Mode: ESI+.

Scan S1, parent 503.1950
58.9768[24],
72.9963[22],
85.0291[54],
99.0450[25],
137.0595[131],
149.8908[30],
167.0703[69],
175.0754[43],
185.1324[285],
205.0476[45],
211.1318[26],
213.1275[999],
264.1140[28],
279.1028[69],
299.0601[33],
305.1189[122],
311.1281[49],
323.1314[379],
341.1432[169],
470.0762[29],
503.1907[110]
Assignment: The ion is C23H35O10S+. Estimated probability 0.94. It comes off at 259 s.
Annotated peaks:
- m/z 503.1907 C23H35O10S+ precursor
- m/z 341.1432 C17H25O5S+
- m/z 323.1314 C17H23O4S+
- m/z 305.1189 C20H17O3+
- m/z 213.1275 C15H17O+
- m/z 185.1324 C14H17+
- m/z 175.0754 C11H11O2+
- m/z 167.0703 C9H11O3+
- m/z 137.0595 C8H9O2+
- m/z 85.0291 C4H5O2+

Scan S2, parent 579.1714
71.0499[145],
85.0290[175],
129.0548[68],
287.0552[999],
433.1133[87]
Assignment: [M+H]+, C27H30O14, CC1OC(Oc2cc(O)c3c(=O)c(OC4OC(C)C(O)C(O)C4O)c(-c4ccc(O)cc4)oc3c2)C(O)C(O)C1O, Kaempferitrin [level 2] Isomers are not excluded. (Phenylpropanoids and polyketides / Flavonoids). It comes off at 262 s.
Annotated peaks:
- m/z 433.1133 C21H21O10+
- m/z 287.0552 C15H11O6+
- m/z 129.0548 C6H9O3+
- m/z 85.0290 C4H5O2+
- m/z 71.0499 C4H7O+

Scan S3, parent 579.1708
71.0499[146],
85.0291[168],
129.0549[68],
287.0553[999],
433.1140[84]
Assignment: Level 2: Kaempferitrin | C27H30O14 | [M+H]+ | CC1OC(Oc2cc(O)c3c(=O)c(OC4OC(C)C(O)C(O)C4O)c(-c4ccc(O)cc4)oc3c2)C(O)C(O)C1O A positional isomer or stereoisomer could give the same spectrum. Compound class: Phenylpropanoids and polyketides / Flavonoids. It comes off at 263 s.
Annotated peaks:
- m/z 433.1140 C21H21O10+
- m/z 287.0553 C15H11O6+
- m/z 129.0549 C6H9O3+
- m/z 85.0291 C4H5O2+
- m/z 71.0499 C4H7O+

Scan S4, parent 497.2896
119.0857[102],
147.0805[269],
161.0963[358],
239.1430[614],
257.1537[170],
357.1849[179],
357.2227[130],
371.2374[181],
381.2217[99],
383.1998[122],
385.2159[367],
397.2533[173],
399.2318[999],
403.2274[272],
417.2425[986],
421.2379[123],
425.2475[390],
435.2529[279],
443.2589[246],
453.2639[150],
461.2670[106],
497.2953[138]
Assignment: Tentative composition C30H41O6+. Estimated probability 0.79. It comes off at 264 s.
Annotated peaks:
- m/z 497.2953 C30H41O6+ precursor
- m/z 461.2670 C30H37O4+ loss of 2 H2O
- m/z 453.2639 C28H37O5+ loss of C2H4O
- m/z 443.2589 C30H35O3+ loss of 3 H2O
- m/z 435.2529 C28H35O4+ loss of C2H6O2
- m/z 425.2475 C30H33O2+ loss of H8O4
- m/z 421.2379 C27H33O4+ loss of C3H8O2
- m/z 417.2425 C28H33O3+ loss of C2H8O3
- m/z 403.2274 C27H31O3+ loss of C3H10O3
- m/z 399.2318 C28H31O2+ loss of C2H10O4
- m/z 397.2533 C29H33O+
- m/z 385.2159 C27H29O2+
- m/z 383.1998 C27H27O2+
- m/z 381.2217 C28H29O+
- m/z 371.2374 C27H31O+
- m/z 257.1537 C17H21O2+
- m/z 239.1430 C17H19O+
- m/z 161.0963 C11H13O+
- m/z 147.0805 C10H11O+
- m/z 119.0857 C9H11+

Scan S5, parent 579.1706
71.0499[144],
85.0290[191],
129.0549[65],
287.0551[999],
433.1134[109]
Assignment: Level 2: Kaempferitrin | C27H30O14 | [M+H]+ | CC1OC(Oc2cc(O)c3c(=O)c(OC4OC(C)C(O)C(O)C4O)c(-c4ccc(O)cc4)oc3c2)C(O)C(O)C1O No standard was run, so an isomer is possible. Belongs to Flavonoids. It comes off at 265 s.
Annotated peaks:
- m/z 433.1134 C21H21O10+
- m/z 287.0551 C15H11O6+
- m/z 129.0549 C6H9O3+
- m/z 85.0290 C4H5O2+
- m/z 71.0499 C4H7O+

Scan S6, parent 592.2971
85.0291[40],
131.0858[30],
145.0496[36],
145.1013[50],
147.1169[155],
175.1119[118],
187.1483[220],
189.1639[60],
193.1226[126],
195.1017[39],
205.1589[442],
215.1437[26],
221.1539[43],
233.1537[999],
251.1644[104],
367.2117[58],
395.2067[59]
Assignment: C27H46NO13+; most likely C27H42O13 as [M+NH4]+. No structure assigned. Estimated probability 0.97. It comes off at 266 s.
Annotated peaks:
- m/z 395.2067 C21H31O7+
- m/z 367.2117 C20H31O6+
- m/z 251.1644 C15H23O3+
- m/z 233.1537 C15H21O2+
- m/z 221.1539 C14H21O2+
- m/z 205.1589 C14H21O+
- m/z 193.1226 C12H17O2+
- m/z 189.1639 C14H21+
- m/z 187.1483 C14H19+
- m/z 175.1119 C12H15O+
- m/z 147.1169 C11H15+
- m/z 145.1013 C11H13+
- m/z 85.0291 C4H5O2+

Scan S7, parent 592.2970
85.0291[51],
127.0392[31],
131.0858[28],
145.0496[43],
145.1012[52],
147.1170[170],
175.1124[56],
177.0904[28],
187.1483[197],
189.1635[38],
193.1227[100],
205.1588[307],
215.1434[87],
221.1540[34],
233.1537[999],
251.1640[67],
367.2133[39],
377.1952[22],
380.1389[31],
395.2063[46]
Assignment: C27H46NO13+; most likely C27H42O13 as [M+NH4]+. No structure assigned. Estimated probability 0.98. It comes off at 267 s.
Annotated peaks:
- m/z 395.2063 C21H31O7+
- m/z 251.1640 C15H23O3+
- m/z 233.1537 C15H21O2+
- m/z 215.1434 C15H19O+
- m/z 205.1588 C14H21O+
- m/z 193.1227 C12H17O2+
- m/z 187.1483 C14H19+
- m/z 175.1124 C12H15O+
- m/z 147.1170 C11H15+
- m/z 145.1012 C11H13+
- m/z 145.0496 C6H9O4+
- m/z 85.0291 C4H5O2+

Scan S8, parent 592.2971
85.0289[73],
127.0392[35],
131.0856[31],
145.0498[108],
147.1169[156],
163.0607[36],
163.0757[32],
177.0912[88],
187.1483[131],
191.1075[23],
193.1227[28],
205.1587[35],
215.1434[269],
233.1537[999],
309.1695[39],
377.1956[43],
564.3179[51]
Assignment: C27H46NO13+; most likely C27H42O13 as [M+NH4]+. No structure assigned. Estimated probability 0.98. It comes off at 270 s.
Annotated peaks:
- m/z 233.1537 C15H21O2+
- m/z 215.1434 C15H19O+
- m/z 187.1483 C14H19+
- m/z 177.0912 C11H13O2+
- m/z 147.1169 C11H15+
- m/z 145.0498 C6H9O4+
- m/z 85.0289 C4H5O2+

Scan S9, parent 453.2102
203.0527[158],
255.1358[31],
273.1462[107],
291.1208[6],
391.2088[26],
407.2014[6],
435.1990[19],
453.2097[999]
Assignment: C21H34NaO9+; most likely C21H34O9 as [M+Na]+. No structure assigned. Likely class: Prenol lipids. Estimated probability 0.96. It comes off at 271 s.
Annotated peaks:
- m/z 453.2097 C21H34NaO9+ precursor
- m/z 435.1990 C21H32NaO8+ loss of H2O
- m/z 391.2088 C20H32NaO6+ loss of CH2O3
- m/z 273.1462 C15H22NaO3+
- m/z 255.1358 C15H20NaO2+
- m/z 203.0527 C6H12NaO6+

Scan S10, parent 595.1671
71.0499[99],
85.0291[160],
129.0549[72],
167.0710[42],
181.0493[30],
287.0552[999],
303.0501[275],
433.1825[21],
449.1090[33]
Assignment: The ion is C27H31O15+. Likely class: Flavonoids. Estimated probability 1.00. It comes off at 271 s.
Annotated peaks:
- m/z 303.0501 C15H11O7+
- m/z 287.0552 C15H11O6+
- m/z 167.0710 C9H11O3+
- m/z 129.0549 C6H9O3+
- m/z 85.0291 C4H5O2+
- m/z 71.0499 C4H7O+

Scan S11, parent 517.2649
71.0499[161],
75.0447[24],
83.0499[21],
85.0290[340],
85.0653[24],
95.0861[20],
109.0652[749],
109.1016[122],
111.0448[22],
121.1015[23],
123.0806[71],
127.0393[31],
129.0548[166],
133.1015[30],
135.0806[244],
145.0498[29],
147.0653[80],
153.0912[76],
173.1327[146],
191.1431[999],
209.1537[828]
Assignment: The ion is C25H41O11+. Likely class: Fatty Acyls. Estimated probability 0.98. It comes off at 273 s.
Annotated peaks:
- m/z 209.1537 C13H21O2+
- m/z 191.1431 C13H19O+
- m/z 173.1327 C13H17+
- m/z 153.0912 C9H13O2+
- m/z 147.0653 C6H11O4+
- m/z 135.0806 C9H11O+
- m/z 129.0548 C6H9O3+
- m/z 123.0806 C8H11O+
- m/z 109.1016 C8H13+
- m/z 109.0652 C7H9O+
- m/z 85.0290 C4H5O2+
- m/z 71.0499 C4H7O+

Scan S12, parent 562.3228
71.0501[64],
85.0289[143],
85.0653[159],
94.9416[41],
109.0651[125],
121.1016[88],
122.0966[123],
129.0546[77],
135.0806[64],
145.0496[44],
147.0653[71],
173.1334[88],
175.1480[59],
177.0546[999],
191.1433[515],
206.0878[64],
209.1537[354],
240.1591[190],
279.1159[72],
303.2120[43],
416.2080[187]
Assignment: C27H48NO11+; most likely C27H44O11 as [M+NH4]+. No structure assigned. Estimated probability 0.94. It comes off at 274 s.
Annotated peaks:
- m/z 303.2120 C23H27+
- m/z 279.1159 C22H15+
- m/z 240.1591 C13H22NO3+
- m/z 209.1537 C13H21O2+
- m/z 191.1433 C13H19O+
- m/z 177.0546 C10H9O3+
- m/z 175.1480 C13H19+
- m/z 173.1334 C13H17+
- m/z 147.0653 C6H11O4+
- m/z 145.0496 C6H9O4+
- m/z 135.0806 C9H11O+
- m/z 129.0546 C6H9O3+
- m/z 121.1016 C9H13+
- m/z 109.0651 C7H9O+
- m/z 85.0653 C5H9O+
- m/z 85.0289 C4H5O2+
- m/z 71.0501 C4H7O+

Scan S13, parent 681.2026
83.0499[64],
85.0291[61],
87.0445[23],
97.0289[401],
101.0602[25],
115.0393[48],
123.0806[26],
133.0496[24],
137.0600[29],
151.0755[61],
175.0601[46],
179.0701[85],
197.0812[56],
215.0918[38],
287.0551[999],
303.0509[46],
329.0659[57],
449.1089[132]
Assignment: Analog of Camelliaside B (CC1OC(OCC2OC(Oc3c(-c4ccc(O)cc4)oc4cc(O)cc(O)c4c3=O)C(OC3OCC(O)C(O)C3O)C(O)C2O)C(O)C(O)C1O); mass difference -46.0055, -CH2O2. Formula C31H36O17, [M+H]+. The link is tentative. It comes off at 275 s.
Annotated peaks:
- m/z 449.1089 C21H21O11+
- m/z 287.0551 C15H11O6+
- m/z 197.0812 C10H13O4+
- m/z 179.0701 C10H11O3+
- m/z 115.0393 C5H7O3+
- m/z 101.0602 C5H9O2+
- m/z 97.0289 C5H5O2+
- m/z 85.0291 C4H5O2+
- m/z 83.0499 C5H7O+

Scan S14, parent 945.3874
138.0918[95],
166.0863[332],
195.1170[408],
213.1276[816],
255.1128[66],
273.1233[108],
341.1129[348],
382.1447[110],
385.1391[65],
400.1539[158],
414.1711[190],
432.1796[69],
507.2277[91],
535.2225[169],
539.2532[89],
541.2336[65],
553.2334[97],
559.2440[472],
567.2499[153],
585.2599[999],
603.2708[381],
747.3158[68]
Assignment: Not annotated. It comes off at 276 s.

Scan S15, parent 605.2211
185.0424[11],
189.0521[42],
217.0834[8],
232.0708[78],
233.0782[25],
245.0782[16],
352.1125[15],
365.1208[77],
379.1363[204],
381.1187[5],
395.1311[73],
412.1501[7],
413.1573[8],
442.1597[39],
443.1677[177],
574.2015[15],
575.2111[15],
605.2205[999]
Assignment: C28H38NaO13+; most likely C28H38O13 as [M+Na]+. No structure assigned. Estimated probability 1.00. It comes off at 277 s.
Annotated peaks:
- m/z 605.2205 C28H38NaO13+ precursor
- m/z 575.2111 C27H36NaO12+ loss of CH2O
- m/z 443.1677 C22H28NaO8+
- m/z 442.1597 C22H27NaO8+•
- m/z 395.1311 C17H24NaO9+
- m/z 379.1363 C17H24NaO8+
- m/z 365.1208 C16H22NaO8+
- m/z 245.0782 C12H14NaO4+
- m/z 233.0782 C11H14NaO4+
- m/z 232.0708 C11H13NaO4+•
- m/z 189.0521 C9H10NaO3+
- m/z 185.0424 C6H10NaO5+
Candidates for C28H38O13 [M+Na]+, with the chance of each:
- COc1cc(C=CCO)cc(OC)c1OC(CO)Cc1cc(OC)c(OC2OC(CO)C(O)C(O)C2O)c(OC)c1 (in silico): 0.16
- COc1cc(C=CCO)cc(OC)c1OC(C)C(O)c1cc(OC)c(OC2OC(CO)C(O)C(O)C2O)c(OC)c1: 0.07
- something else: 0.77

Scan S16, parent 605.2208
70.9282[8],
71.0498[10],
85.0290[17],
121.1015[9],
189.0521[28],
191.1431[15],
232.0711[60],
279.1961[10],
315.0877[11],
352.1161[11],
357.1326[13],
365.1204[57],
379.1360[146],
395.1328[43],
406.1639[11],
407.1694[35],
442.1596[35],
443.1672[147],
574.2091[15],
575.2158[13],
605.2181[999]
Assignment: C28H38NaO13+; most likely C28H38O13 as [M+Na]+. No structure assigned. Estimated probability 0.97. It comes off at 278 s.
Annotated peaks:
- m/z 605.2181 C28H38NaO13+ precursor
- m/z 443.1672 C22H28NaO8+
- m/z 442.1596 C22H27NaO8+•
- m/z 379.1360 C17H24NaO8+
- m/z 365.1204 C16H22NaO8+
- m/z 315.0877 C17H15O6+
- m/z 279.1961 C17H27O3+
- m/z 232.0711 C11H13NaO4+•
- m/z 191.1431 C13H19O+
- m/z 189.0521 C9H10NaO3+
- m/z 121.1015 C9H13+
- m/z 85.0290 C4H5O2+
- m/z 71.0498 C4H7O+
Candidates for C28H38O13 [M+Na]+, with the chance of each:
- COc1cc(C=CCO)cc(OC)c1OC(CO)Cc1cc(OC)c(OC2OC(CO)C(O)C(O)C2O)c(OC)c1 (in silico): 0.16
- COc1cc(C=CCO)cc(OC)c1OC(C)C(O)c1cc(OC)c(OC2OC(CO)C(O)C(O)C2O)c(OC)c1: 0.07
- something else: 0.77

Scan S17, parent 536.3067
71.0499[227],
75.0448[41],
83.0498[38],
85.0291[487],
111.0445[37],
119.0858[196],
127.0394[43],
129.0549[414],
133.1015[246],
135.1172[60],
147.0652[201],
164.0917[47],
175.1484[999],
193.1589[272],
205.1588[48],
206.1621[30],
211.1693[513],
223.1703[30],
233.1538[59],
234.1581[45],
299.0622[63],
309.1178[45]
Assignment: C25H46NO11+; most likely C25H42O11 as [M+NH4]+. No structure assigned. Estimated probability 0.99. It comes off at 279 s.
Annotated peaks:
- m/z 309.1178 C12H21O9+
- m/z 299.0622 C9H15O11+
- m/z 233.1538 C15H21O2+
- m/z 211.1693 C13H23O2+
- m/z 205.1588 C14H21O+
- m/z 193.1589 C13H21O+
- m/z 175.1484 C13H19+
- m/z 164.0917 C6H14NO4+
- m/z 147.0652 C6H11O4+
- m/z 135.1172 C10H15+
- m/z 133.1015 C10H13+
- m/z 129.0549 C6H9O3+
- m/z 127.0394 C6H7O3+
- m/z 119.0858 C9H11+
- m/z 85.0291 C4H5O2+
- m/z 75.0448 C3H7O2+
- m/z 71.0499 C4H7O+

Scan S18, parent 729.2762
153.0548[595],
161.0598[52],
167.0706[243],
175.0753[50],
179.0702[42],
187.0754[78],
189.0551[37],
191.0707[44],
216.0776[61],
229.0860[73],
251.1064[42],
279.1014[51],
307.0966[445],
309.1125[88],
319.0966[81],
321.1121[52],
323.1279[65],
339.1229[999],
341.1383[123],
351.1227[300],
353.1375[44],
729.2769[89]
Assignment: The ion is C37H45O15+. Estimated probability 0.92. It comes off at 280 s.
Annotated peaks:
- m/z 729.2769 C37H45O15+ precursor
- m/z 353.1375 C21H21O5+
- m/z 351.1227 C21H19O5+
- m/z 341.1383 C20H21O5+
- m/z 339.1229 C20H19O5+
- m/z 323.1279 C20H19O4+
- m/z 321.1121 C20H17O4+
- m/z 319.0966 C20H15O4+
- m/z 309.1125 C19H17O4+
- m/z 307.0966 C19H15O4+
- m/z 279.1014 C18H15O3+
- m/z 251.1064 C17H15O2+
- m/z 229.0860 C14H13O3+
- m/z 191.0707 C11H11O3+
- m/z 187.0754 C12H11O2+
- m/z 179.0702 C10H11O3+
- m/z 175.0753 C11H11O2+
- m/z 167.0706 C9H11O3+
- m/z 161.0598 C10H9O2+
- m/z 153.0548 C8H9O3+

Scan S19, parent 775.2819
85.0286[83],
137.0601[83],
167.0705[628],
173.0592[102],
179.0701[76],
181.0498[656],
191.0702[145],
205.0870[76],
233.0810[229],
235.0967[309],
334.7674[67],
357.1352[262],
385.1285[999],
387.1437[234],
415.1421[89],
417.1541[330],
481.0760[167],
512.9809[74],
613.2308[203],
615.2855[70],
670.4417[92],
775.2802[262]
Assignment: The ion is C38H47O17+. Likely class: Lignan glycosides. Estimated probability 0.97. It comes off at 281 s.
Annotated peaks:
- m/z 775.2802 C38H47O17+ precursor
- m/z 613.2308 C32H37O12+
- m/z 481.0760 C24H17O11+
- m/z 417.1541 C22H25O8+
- m/z 387.1437 C21H23O7+
- m/z 385.1285 C21H21O7+
- m/z 357.1352 C20H21O6+
- m/z 235.0967 C13H15O4+
- m/z 233.0810 C13H13O4+
- m/z 205.0870 C12H13O3+
- m/z 191.0702 C11H11O3+
- m/z 181.0498 C9H9O4+
- m/z 179.0701 C10H11O3+
- m/z 173.0592 C11H9O2+
- m/z 167.0705 C9H11O3+
- m/z 137.0601 C8H9O2+
- m/z 85.0286 C4H5O2+

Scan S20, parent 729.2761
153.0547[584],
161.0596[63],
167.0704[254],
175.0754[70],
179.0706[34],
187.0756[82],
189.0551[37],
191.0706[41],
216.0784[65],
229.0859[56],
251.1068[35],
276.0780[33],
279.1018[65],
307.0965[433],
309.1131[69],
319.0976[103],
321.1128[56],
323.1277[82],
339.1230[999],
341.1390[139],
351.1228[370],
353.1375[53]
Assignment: The ion is C37H45O15+. Estimated probability 0.92. It comes off at 282 s.
Annotated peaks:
- m/z 353.1375 C21H21O5+
- m/z 351.1228 C21H19O5+
- m/z 341.1390 C20H21O5+
- m/z 339.1230 C20H19O5+
- m/z 323.1277 C20H19O4+
- m/z 321.1128 C20H17O4+
- m/z 319.0976 C20H15O4+
- m/z 309.1131 C19H17O4+
- m/z 307.0965 C19H15O4+
- m/z 279.1018 C18H15O3+
- m/z 229.0859 C14H13O3+
- m/z 191.0706 C11H11O3+
- m/z 187.0756 C12H11O2+
- m/z 175.0754 C11H11O2+
- m/z 167.0704 C9H11O3+
- m/z 161.0596 C10H9O2+
- m/z 153.0547 C8H9O3+

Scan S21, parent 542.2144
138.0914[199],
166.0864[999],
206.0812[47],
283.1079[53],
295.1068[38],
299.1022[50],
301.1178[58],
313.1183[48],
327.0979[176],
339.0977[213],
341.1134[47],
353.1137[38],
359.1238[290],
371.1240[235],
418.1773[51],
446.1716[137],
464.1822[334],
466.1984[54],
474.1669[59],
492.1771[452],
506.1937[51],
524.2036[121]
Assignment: C27H32N3O9+; most likely C27H31N3O9 as [M+H]+. No structure assigned. Estimated probability 0.99. It comes off at 282 s.
Annotated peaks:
- m/z 524.2036 C27H30N3O8+ loss of H2O
- m/z 506.1937 C27H28N3O7+ loss of 2 H2O
- m/z 492.1771 C26H26N3O7+ loss of CH6O2
- m/z 474.1669 C26H24N3O6+ loss of CH8O3
- m/z 466.1984 C25H28N3O6+ loss of C2H4O3
- m/z 464.1822 C25H26N3O6+ loss of C2H6O3
- m/z 446.1716 C25H24N3O5+ loss of C2H8O4
- m/z 418.1773 C24H24N3O4+
- m/z 371.1240 C19H19N2O6+
- m/z 359.1238 C18H19N2O6+
- m/z 341.1134 C18H17N2O5+
- m/z 339.0977 C18H15N2O5+
- m/z 327.0979 C17H15N2O5+
- m/z 313.1183 C17H17N2O4+
- m/z 301.1178 C16H17N2O4+
- m/z 299.1022 C16H15N2O4+
- m/z 283.1079 C16H15N2O3+
- m/z 206.0812 C11H12NO3+
- m/z 166.0864 C9H12NO2+
- m/z 138.0914 C8H12NO+

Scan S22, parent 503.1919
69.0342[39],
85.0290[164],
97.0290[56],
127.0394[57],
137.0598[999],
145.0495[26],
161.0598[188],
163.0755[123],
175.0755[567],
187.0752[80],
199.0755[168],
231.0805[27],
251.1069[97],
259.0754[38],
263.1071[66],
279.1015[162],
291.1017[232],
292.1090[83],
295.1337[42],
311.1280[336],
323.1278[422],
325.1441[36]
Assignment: The ion is C26H31O10+. Estimated probability 1.00. It comes off at 283 s.
Annotated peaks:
- m/z 323.1278 C20H19O4+
- m/z 311.1280 C19H19O4+
- m/z 295.1337 C19H19O3+
- m/z 291.1017 C19H15O3+
- m/z 279.1015 C18H15O3+
- m/z 263.1071 C18H15O2+
- m/z 251.1069 C17H15O2+
- m/z 199.0755 C13H11O2+
- m/z 187.0752 C12H11O2+
- m/z 175.0755 C11H11O2+
- m/z 163.0755 C10H11O2+
- m/z 161.0598 C10H9O2+
- m/z 137.0598 C8H9O2+
- m/z 127.0394 C6H7O3+
- m/z 97.0290 C5H5O2+
- m/z 85.0290 C4H5O2+

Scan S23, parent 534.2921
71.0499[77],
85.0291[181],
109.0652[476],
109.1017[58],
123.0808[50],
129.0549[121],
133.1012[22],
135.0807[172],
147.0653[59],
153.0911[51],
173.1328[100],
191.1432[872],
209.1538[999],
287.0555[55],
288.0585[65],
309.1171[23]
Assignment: C25H44NO11+; most likely C25H40O11 as [M+NH4]+. No structure assigned. Likely class: Fatty Acyls. Estimated probability 0.96. It comes off at 283 s.
Annotated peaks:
- m/z 287.0555 C15H11O6+
- m/z 209.1538 C13H21O2+
- m/z 191.1432 C13H19O+
- m/z 173.1328 C13H17+
- m/z 153.0911 C9H13O2+
- m/z 147.0653 C6H11O4+
- m/z 135.0807 C9H11O+
- m/z 129.0549 C6H9O3+
- m/z 123.0808 C8H11O+
- m/z 109.1017 C8H13+
- m/z 109.0652 C7H9O+
- m/z 85.0291 C4H5O2+
- m/z 71.0499 C4H7O+

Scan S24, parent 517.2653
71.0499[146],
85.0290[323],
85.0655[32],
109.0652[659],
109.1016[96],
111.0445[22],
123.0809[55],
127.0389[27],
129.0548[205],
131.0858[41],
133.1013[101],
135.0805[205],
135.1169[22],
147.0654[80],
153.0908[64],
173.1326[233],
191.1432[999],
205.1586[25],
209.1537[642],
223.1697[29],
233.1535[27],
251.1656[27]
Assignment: The ion is C25H41O11+. Likely class: Fatty Acyls. Estimated probability 0.98. It comes off at 283 s.
Annotated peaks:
- m/z 209.1537 C13H21O2+
- m/z 191.1432 C13H19O+
- m/z 173.1326 C13H17+
- m/z 153.0908 C9H13O2+
- m/z 147.0654 C6H11O4+
- m/z 135.0805 C9H11O+
- m/z 133.1013 C10H13+
- m/z 131.0858 C10H11+
- m/z 129.0548 C6H9O3+
- m/z 123.0809 C8H11O+
- m/z 109.1016 C8H13+
- m/z 109.0652 C7H9O+
- m/z 85.0290 C4H5O2+
- m/z 71.0499 C4H7O+

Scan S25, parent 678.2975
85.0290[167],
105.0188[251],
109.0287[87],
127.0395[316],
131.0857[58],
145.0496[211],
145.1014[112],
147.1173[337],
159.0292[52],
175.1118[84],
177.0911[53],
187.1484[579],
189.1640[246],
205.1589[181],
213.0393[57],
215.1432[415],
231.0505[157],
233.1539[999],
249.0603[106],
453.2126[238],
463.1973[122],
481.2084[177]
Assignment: C30H48NO16+; most likely C30H44O16 as [M+NH4]+. No structure assigned. Likely class: Prenol lipids. Estimated probability 0.98. It comes off at 284 s.
Annotated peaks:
- m/z 481.2084 C24H33O10+
- m/z 453.2126 C23H33O9+
- m/z 249.0603 C9H13O8+
- m/z 233.1539 C15H21O2+
- m/z 231.0505 C9H11O7+
- m/z 215.1432 C15H19O+
- m/z 213.0393 C9H9O6+
- m/z 205.1589 C14H21O+
- m/z 189.1640 C14H21+
- m/z 187.1484 C14H19+
- m/z 177.0911 C11H13O2+
- m/z 175.1118 C12H15O+
- m/z 159.0292 C6H7O5+
- m/z 147.1173 C11H15+
- m/z 145.1014 C11H13+
- m/z 145.0496 C6H9O4+
- m/z 131.0857 C10H11+
- m/z 127.0395 C6H7O3+
- m/z 109.0287 C6H5O2+
- m/z 105.0188 C3H5O4+
- m/z 85.0290 C4H5O2+

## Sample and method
Organism or sample type: Arnoglossum plantagineum
MS platform: Orbitrap Fusion
Material: leaf
Setting: botanical garden, adult live plants
Study: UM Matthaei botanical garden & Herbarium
